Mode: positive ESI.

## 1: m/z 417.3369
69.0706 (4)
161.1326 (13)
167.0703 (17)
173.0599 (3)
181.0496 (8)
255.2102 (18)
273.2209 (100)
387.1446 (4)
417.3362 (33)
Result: C27H44O3, [M+H]+: Tigogenin or an isomer (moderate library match). C1C2OC3(CCC(C)CO3)C(C)C2C2(C)CCC3C(CCC4CC(O)CCC43C)C12. Compound class: Prenol lipids. Eluted at 5.6 min.
Peak assignments: m/z 417.3362 precursor | m/z 273.2209 C19H29O+ | m/z 255.2102 C19H27+ | m/z 161.1326 C12H17+ | m/z 69.0706 C5H9+

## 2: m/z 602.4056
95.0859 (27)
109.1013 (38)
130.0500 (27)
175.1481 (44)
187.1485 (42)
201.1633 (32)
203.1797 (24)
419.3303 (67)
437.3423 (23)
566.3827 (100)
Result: Likely formula C35H55NO7 ([M+H]+, ion C35H56NO7+). Eluted at 5.9 min.
Peak assignments: m/z 566.3827 C35H52NO5+ loss of 2 H2O | m/z 437.3423 C30H45O2+ | m/z 419.3303 C30H43O+ | m/z 203.1797 C15H23+ | m/z 201.1633 C15H21+ | m/z 187.1485 C14H19+ | m/z 175.1481 C13H19+ | m/z 130.0500 C5H8NO3+ | m/z 109.1013 C8H13+ | m/z 95.0859 C7H11+

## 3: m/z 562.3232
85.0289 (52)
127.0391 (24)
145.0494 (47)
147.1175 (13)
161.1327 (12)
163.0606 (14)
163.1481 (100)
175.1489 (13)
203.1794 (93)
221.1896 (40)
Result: Likely formula C27H44O11 ([M+NH4]+, ion C27H48NO11+). Eluted at 6.1 min.
Peak assignments: m/z 221.1896 C15H25O+ | m/z 203.1794 C15H23+ | m/z 175.1489 C13H19+ | m/z 163.1481 C12H19+ | m/z 163.0606 C6H11O5+ | m/z 161.1327 C12H17+ | m/z 147.1175 C11H15+ | m/z 145.0494 C6H9O4+ | m/z 127.0391 C6H7O3+ | m/z 85.0289 C4H5O2+

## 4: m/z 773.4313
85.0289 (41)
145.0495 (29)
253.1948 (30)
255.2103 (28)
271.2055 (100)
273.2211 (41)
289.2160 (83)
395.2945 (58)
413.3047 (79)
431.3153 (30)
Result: Ion formula C39H65O15+; adduct and structure open. Class: Steroids and steroid derivatives. Eluted at 5.8 min.
Peak assignments: m/z 431.3153 C27H43O4+ | m/z 413.3047 C27H41O3+ | m/z 395.2945 C27H39O2+ | m/z 289.2160 C19H29O2+ | m/z 273.2211 C19H29O+ | m/z 271.2055 C19H27O+ | m/z 255.2103 C19H27+ | m/z 253.1948 C19H25+ | m/z 145.0495 C6H9O4+ | m/z 85.0289 C4H5O2+

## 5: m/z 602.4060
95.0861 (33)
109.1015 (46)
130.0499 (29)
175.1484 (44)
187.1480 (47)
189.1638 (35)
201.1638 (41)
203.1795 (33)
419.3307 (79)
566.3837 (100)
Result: Likely formula C35H55NO7 ([M+H]+, ion C35H56NO7+). Eluted at 5.5 min.
Peak assignments: m/z 566.3837 C35H52NO5+ loss of 2 H2O | m/z 419.3307 C30H43O+ | m/z 203.1795 C15H23+ | m/z 201.1638 C15H21+ | m/z 189.1638 C14H21+ | m/z 187.1480 C14H19+ | m/z 175.1484 C13H19+ | m/z 130.0499 C5H8NO3+ | m/z 109.1015 C8H13+ | m/z 95.0861 C7H11+

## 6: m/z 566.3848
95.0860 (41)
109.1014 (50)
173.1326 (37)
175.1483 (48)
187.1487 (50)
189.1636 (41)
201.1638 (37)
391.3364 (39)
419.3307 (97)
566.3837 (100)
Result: Ion formula C35H52NO5+; adduct and structure open. Eluted at 5.9 min.
Peak assignments: m/z 566.3837 precursor | m/z 419.3307 C30H43O+ | m/z 391.3364 C29H43+ | m/z 201.1638 C15H21+ | m/z 189.1636 C14H21+ | m/z 187.1487 C14H19+ | m/z 175.1483 C13H19+ | m/z 173.1326 C13H17+ | m/z 109.1014 C8H13+ | m/z 95.0860 C7H11+

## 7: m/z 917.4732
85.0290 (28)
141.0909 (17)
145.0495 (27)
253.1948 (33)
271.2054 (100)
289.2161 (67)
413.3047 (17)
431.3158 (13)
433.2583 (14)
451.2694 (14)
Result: Ion formula C45H73O19+; adduct and structure open. Class: Steroids and steroid derivatives. Eluted at 5.8 min.
Peak assignments: m/z 451.2694 C25H39O7+ | m/z 433.2583 C25H37O6+ | m/z 431.3158 C27H43O4+ | m/z 413.3047 C27H41O3+ | m/z 289.2161 C19H29O2+ | m/z 271.2054 C19H27O+ | m/z 253.1948 C19H25+ | m/z 145.0495 C6H9O4+ | m/z 141.0909 C8H13O2+ | m/z 85.0290 C4H5O2+

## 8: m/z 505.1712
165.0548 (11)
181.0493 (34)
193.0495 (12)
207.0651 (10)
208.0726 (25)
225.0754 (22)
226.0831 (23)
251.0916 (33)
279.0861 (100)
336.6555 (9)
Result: Best ion formula, uncertain: C25H29O11+. Eluted at 5.7 min.
Peak assignments: m/z 279.0861 C14H15O6+ | m/z 251.0916 C13H15O5+ | m/z 226.0831 C11H14O5+• | m/z 225.0754 C11H13O5+ | m/z 208.0726 C11H12O4+• | m/z 207.0651 C11H11O4+ | m/z 193.0495 C10H9O4+ | m/z 181.0493 C9H9O4+ | m/z 165.0548 C9H9O3+

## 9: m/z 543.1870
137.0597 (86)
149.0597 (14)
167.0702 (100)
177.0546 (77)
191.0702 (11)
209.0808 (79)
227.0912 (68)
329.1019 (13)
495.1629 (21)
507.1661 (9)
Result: Best formula C28H30O11 as [M+H]+; not identified further. Eluted at 6.0 min.
Peak assignments: m/z 507.1661 C28H27O9+ loss of 2 H2O | m/z 329.1019 C18H17O6+ | m/z 227.0912 C11H15O5+ | m/z 209.0808 C11H13O4+ | m/z 191.0702 C11H11O3+ | m/z 177.0546 C10H9O3+ | m/z 167.0702 C9H11O3+ | m/z 149.0597 C9H9O2+ | m/z 137.0597 C8H9O2+

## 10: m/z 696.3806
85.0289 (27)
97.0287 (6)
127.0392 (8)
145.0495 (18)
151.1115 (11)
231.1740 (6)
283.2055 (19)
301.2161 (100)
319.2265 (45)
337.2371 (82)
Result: Likely formula C32H54O15 ([M+NH4]+, ion C32H58NO15+). Eluted at 5.5 min.
Peak assignments: m/z 337.2371 C20H33O4+ | m/z 319.2265 C20H31O3+ | m/z 301.2161 C20H29O2+ | m/z 283.2055 C20H27O+ | m/z 231.1740 C16H23O+ | m/z 151.1115 C10H15O+ | m/z 145.0495 C6H9O4+ | m/z 127.0392 C6H7O3+ | m/z 97.0287 C5H5O2+ | m/z 85.0289 C4H5O2+

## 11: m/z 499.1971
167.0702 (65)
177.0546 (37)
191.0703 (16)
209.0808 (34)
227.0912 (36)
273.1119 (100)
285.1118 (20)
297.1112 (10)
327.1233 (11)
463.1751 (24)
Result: Ion formula C27H31O9+; adduct and structure open. Eluted at 5.5 min.
Peak assignments: m/z 463.1751 C27H27O7+ loss of 2 H2O | m/z 327.1233 C19H19O5+ | m/z 297.1112 C18H17O4+ | m/z 285.1118 C17H17O4+ | m/z 273.1119 C16H17O4+ | m/z 227.0912 C11H15O5+ | m/z 209.0808 C11H13O4+ | m/z 191.0703 C11H11O3+ | m/z 177.0546 C10H9O3+ | m/z 167.0702 C9H11O3+

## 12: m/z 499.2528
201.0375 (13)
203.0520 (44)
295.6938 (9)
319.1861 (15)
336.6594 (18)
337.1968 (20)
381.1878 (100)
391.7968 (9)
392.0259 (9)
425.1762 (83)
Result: Not annotated. Eluted at 6.0 min.

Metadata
Organism or sample type: Agave tequilana
Instrument: Orbitrap Fusion
Study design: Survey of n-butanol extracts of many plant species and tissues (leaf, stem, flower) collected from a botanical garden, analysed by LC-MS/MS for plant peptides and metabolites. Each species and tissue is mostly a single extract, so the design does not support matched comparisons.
Setting: botanical garden, adult live plants
Material: leaf
Data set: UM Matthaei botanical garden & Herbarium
Keywords: Plant peptides
